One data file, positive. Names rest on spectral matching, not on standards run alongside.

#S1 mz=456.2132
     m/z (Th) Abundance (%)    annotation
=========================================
      456.213            74 C24H30N3O6+ precursor
      439.186            77 C24H27N2O6+ (NH3 lost)
      438.202           100 C24H28N3O5+ (H2O lost)
      427.187             9 C23H27N2O6+ (CH3N lost)
      424.186            20 C23H26N3O5+ (CH4O lost)
      407.160            46 C23H23N2O5+ (CH7NO lost)
      395.160            23 C22H23N2O5+ (C2H7NO lost)
      394.212             4
      323.139             8 C19H19N2O3+
      270.097            11  C12H16NO6+
      242.101             7  C11H16NO5+
      238.071            30  C11H12NO5+
      170.096            19    C12H12N+
      144.081             6    C10H10N+
Result: C24H30N3O6+; most likely C24H29N3O6 as [M+H]+. No structure assigned. Estimated probability 0.86. RT = 5.1 min

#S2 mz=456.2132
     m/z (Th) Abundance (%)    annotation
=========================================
      456.213            83 C24H30N3O6+ precursor
      439.186            77 C24H27N2O6+ (NH3 lost)
      438.202           100 C24H28N3O5+ (H2O lost)
      427.186             8 C23H27N2O6+ (CH3N lost)
      424.186            16 C23H26N3O5+ (CH4O lost)
      407.160            44 C23H23N2O5+ (CH7NO lost)
      395.160            20 C22H23N2O5+ (C2H7NO lost)
      394.211             5
      323.139             7 C19H19N2O3+
      270.097            12  C12H16NO6+
      242.103             7  C11H16NO5+
      238.071            29  C11H12NO5+
      210.077             3
      199.086             5  C12H11N2O+
      170.096            15    C12H12N+
      144.081             9    C10H10N+
       84.081             3
Result: C24H30N3O6+; most likely C24H29N3O6 as [M+H]+. No structure assigned. Estimated probability 0.86. RT = 5.1 min

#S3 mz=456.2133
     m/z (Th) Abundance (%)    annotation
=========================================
      456.213           100 C24H30N3O6+ precursor
      439.186            83 C24H27N2O6+ (NH3 lost)
      438.202           100 C24H28N3O5+ (H2O lost)
      427.186             9 C23H27N2O6+ (CH3N lost)
      424.186            17 C23H26N3O5+ (CH4O lost)
      407.160            46 C23H23N2O5+ (CH7NO lost)
      395.159            20 C22H23N2O5+ (C2H7NO lost)
      394.214             5
      323.139             8 C19H19N2O3+
      270.097            13  C12H16NO6+
      242.102             6  C11H16NO5+
      238.071            34  C11H12NO5+
      210.076             4  C10H12NO4+
      199.087             8  C12H11N2O+
      170.096            17    C12H12N+
      144.081             9    C10H10N+
       84.081             4
Result: C24H30N3O6+; most likely C24H29N3O6 as [M+H]+. No structure assigned. Estimated probability 0.86. RT = 5.1 min

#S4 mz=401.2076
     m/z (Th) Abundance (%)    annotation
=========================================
      401.207           100 C22H29N2O5+ precursor
      384.179             3
      383.196            16 C22H27N2O4+ (H2O lost)
      383.152             2
      372.180             4 C21H26NO5+ (CH3N lost)
      369.181            16 C21H25N2O4+ (CH4O lost)
      352.154            15 C21H22NO4+ (CH7NO lost)
      351.171             3 C21H23N2O3+ (CH6O2 lost)
      340.154            12 C20H22NO4+ (C2H7NO lost)
      337.154             1
      330.110             2
      323.176             2 C20H23N2O2+ (C2H6O3 lost)
      319.144             1
      308.128             2 C19H18NO3+ (C3H11NO2 lost)
      299.139             1
      285.161             1
      281.129             6 C17H17N2O2+
      270.134             2  C13H20NO5+
      267.149             5  C17H19N2O+
      258.134             2  C12H20NO5+
      238.105             1
      226.108             2  C11H16NO4+
      223.123             3   C15H15N2+
      199.087             2  C12H11N2O+
      171.092             2   C11H11N2+
      170.096             1
      169.087             2
      167.070             2    C9H11O3+
      144.081            41    C10H10N+
      139.039             5     C7H7O3+
Result: C22H29N2O5+; most likely C22H28N2O5 as [M+H]+. No structure assigned. Estimated probability 1.00. RT = 5.1 min

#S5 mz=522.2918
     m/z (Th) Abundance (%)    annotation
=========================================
      211.169            46   C13H23O2+
      193.159           100    C13H21O+
      165.127             3
      137.096            21     C9H13O+
      133.049            13     C5H9O4+
      123.117            24      C9H15+
      121.101            20      C9H13+
      115.039            13     C5H7O3+
       97.029             3
       87.045             4     C4H7O2+
       85.029             3
       71.050            13      C4H7O+
Result: C24H44NO11+; most likely C24H40O11 as [M+NH4]+. No structure assigned. Estimated probability 0.98. RT = 5.1 min

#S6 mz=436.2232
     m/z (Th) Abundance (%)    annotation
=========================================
      436.224           100 C25H30N3O4+ precursor
      395.196             4 C23H27N2O4+ (C2H3N lost)
      252.123            11  C13H18NO4+
      249.138            10   C17H17N2+
      214.107            62  C10H16NO4+
      197.107            19   C13H13N2+
      128.070             3   C6H10NO2+
       96.045             2
Result: Best ion formula, uncertain: C25H30N3O4+. Estimated probability 0.54. RT = 5.2 min

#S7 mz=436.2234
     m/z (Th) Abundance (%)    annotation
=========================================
      436.224           100 C25H30N3O4+ precursor
      395.196            10 C23H27N2O4+ (C2H3N lost)
      252.123            10  C13H18NO4+
      249.138            10   C17H17N2+
      214.107            58  C10H16NO4+
      197.107            17   C13H13N2+
      182.053             2
      181.049             2
      128.071             3   C6H10NO2+
       96.045             2     C5H6NO+
       87.045             3     C4H7O2+
Result: Best ion formula, uncertain: C25H30N3O4+. Estimated probability 0.54. RT = 5.2 min

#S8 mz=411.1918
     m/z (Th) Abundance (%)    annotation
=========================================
      411.191           100 C23H27N2O5+ precursor
      390.725             1
      390.222             1
      379.165            22 C22H23N2O4+ (CH4O lost)
      351.170             6 C21H23N2O3+ (C2H4O2 lost)
      334.144             1
      319.144            23 C20H19N2O2+ (C3H8O3 lost)
      309.124             1 C18H17N2O3+
      308.128             4  C19H18NO3+
      302.117             2  C20H16NO2+
      291.148             2
      276.138             2   C19H18NO+
      274.122            16   C19H16NO+
      251.118             1
      248.107             2   C17H14NO+
      234.092             1   C16H12NO+
      225.102             1  C14H13N2O+
      198.091             4   C13H12NO+
      174.091             1
      122.060             4     C7H8NO+
Result: C23H27N2O5+; most likely C23H26N2O5 as [M+H]+. No structure assigned. Estimated probability 0.99. RT = 5.2 min

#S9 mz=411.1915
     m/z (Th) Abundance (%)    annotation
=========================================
      411.191           100 C23H27N2O5+ precursor
      390.220             1
      379.165            21 C22H23N2O4+ (CH4O lost)
      351.170             6 C21H23N2O3+ (C2H4O2 lost)
      334.144             1 C21H20NO3+ (C2H7NO2 lost)
      319.144            23 C20H19N2O2+ (C3H8O3 lost)
      308.128             4  C19H18NO3+
      302.118             2  C20H16NO2+
      291.148             3
      276.137             2
      274.122            13   C19H16NO+
      248.107             2   C17H14NO+
      234.091             1   C16H12NO+
      225.103             2  C14H13N2O+
      198.091             4   C13H12NO+
      122.060             4     C7H8NO+
Result: C23H27N2O5+; most likely C23H26N2O5 as [M+H]+. No structure assigned. Estimated probability 0.99. RT = 5.2 min

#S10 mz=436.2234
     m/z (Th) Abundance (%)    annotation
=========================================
      436.224            27 C25H30N3O4+ precursor
      307.144             4
      252.123            54  C13H18NO4+
      250.107           100  C13H16NO4+
      164.071            11   C9H10NO2+
       87.045             6     C4H7O2+
Result: Ion formula C25H30N3O4+; adduct and structure open. Estimated probability 0.96. RT = 5.2 min

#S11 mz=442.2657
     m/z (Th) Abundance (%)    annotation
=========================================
      340.173            12
      295.105             3
      259.083             7
      241.071            12   C11H13O6+
      223.061             7   C11H11O5+
      163.060            26    C6H11O5+
      150.077             6   C5H12NO4+
      148.048             5
      147.045            10
      145.049           100     C6H9O4+
      133.050            60     C5H9O4+
      127.039            54     C6H7O3+
      115.039            40     C5H7O3+
      109.029             6     C6H5O2+
       99.045             5     C5H7O2+
       97.029            52     C5H5O2+
       91.040             6     C3H7O3+
       87.045             3     C4H7O2+
       85.029            92     C4H5O2+
       73.029            61     C3H5O2+
       71.087             4
       69.034            15      C4H5O+
       61.029             6
       57.035             7
Result: C19H36O10, seen as [M+NH4]+. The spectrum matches 2-octoxy-6-[[(2S,3R,4S,5R)-3,4,5-trihydroxyoxan-2-yl]oxymethyl]oxane-3,4,5-triol, CCCCCCCCOC1OC(COC2OCC(O)C(O)C2O)C(O)C(O)C1O (MSI level 2). Stereochemistry is not determined. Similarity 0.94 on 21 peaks. RT = 5.3 min

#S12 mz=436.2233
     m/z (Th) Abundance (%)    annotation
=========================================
      436.223           100 C25H30N3O4+ precursor
      404.195             1
      393.179             1
      379.165             1 C22H23N2O4+ (C3H7N lost)
      372.170             3 C23H22N3O2+ (C2H8O2 lost)
      350.186             1
      344.175             1
      307.144            17 C19H19N2O2+
      279.135             2
      252.123            19  C13H18NO4+
      250.107            25  C13H16NO4+
      249.138             2   C17H17N2+
      224.092             3  C11H14NO4+
      211.123             2   C14H15N2+
      185.107             1   C12H13N2+
      166.086             2   C9H12NO2+
      164.071             3   C9H10NO2+
      144.081             1
       87.045             5     C4H7O2+
Result: Ion formula C25H30N3O4+; adduct and structure open. Estimated probability 0.96. RT = 5.3 min

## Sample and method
Organism: Phyla scaberrima
MS platform: Orbitrap Fusion
Run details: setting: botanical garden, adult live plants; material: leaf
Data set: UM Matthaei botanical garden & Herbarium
